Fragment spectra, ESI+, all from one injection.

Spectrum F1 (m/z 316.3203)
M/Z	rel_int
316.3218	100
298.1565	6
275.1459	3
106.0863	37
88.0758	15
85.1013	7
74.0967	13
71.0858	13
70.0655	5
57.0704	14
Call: Composition C19H42NO2+; not identified further. Retention 3.9 min.
Assigned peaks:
- 316.3218 C19H42NO2+ (precursor)
- 85.1013 C6H13+
- 71.0858 C5H11+
- 57.0704 C4H9+

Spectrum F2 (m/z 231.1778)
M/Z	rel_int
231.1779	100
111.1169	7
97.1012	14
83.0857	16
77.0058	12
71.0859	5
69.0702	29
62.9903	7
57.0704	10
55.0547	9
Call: Best ion formula, uncertain: C13H27OS+. Retention 4.0 min.
Assigned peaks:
- 231.1779 C13H27OS+ (precursor)
- 111.1169 C8H15+
- 97.1012 C7H13+
- 83.0857 C6H11+
- 77.0058 C2H5OS+
- 71.0859 C5H11+
- 69.0702 C5H9+
- 62.9903 CH3OS+
- 57.0704 C4H9+
- 55.0547 C4H7+

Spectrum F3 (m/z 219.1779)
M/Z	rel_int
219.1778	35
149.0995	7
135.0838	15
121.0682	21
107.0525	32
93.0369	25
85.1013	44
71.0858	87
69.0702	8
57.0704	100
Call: Likely formula C12H26OS ([M+H]+, ion C12H27OS+). Retention 3.9 min.
Assigned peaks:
- 219.1778 C12H27OS+ (precursor)
- 149.0995 C7H17OS+ loss of C5H10
- 135.0838 C6H15OS+ loss of C6H12
- 121.0682 C5H13OS+ loss of C7H14
- 107.0525 C4H11OS+
- 93.0369 C3H9OS+
- 85.1013 C6H13+
- 71.0858 C5H11+
- 69.0702 C5H9+
- 57.0704 C4H9+

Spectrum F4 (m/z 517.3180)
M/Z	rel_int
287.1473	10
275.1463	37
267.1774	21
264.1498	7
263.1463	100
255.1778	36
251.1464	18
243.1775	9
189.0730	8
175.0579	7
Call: No confident match or formula. Retention 3.9 min.

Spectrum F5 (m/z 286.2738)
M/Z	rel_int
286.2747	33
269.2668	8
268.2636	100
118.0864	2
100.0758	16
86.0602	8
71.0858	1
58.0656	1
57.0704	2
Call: Likely formula C17H35NO2 ([M+H]+, ion C17H36NO2+). Retention 3.8 min.
Assigned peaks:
- 286.2747 C17H36NO2+ (precursor)
- 268.2636 C17H34NO+ loss of H2O
- 100.0758 C5H10NO+
- 86.0602 C4H8NO+

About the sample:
Source given for the study: environmental samples
Acquired on: Q Exactive
Preparation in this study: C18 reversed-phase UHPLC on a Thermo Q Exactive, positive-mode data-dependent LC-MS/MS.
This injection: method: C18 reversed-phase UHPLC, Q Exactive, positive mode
Study: EMP 500 Metabolomics
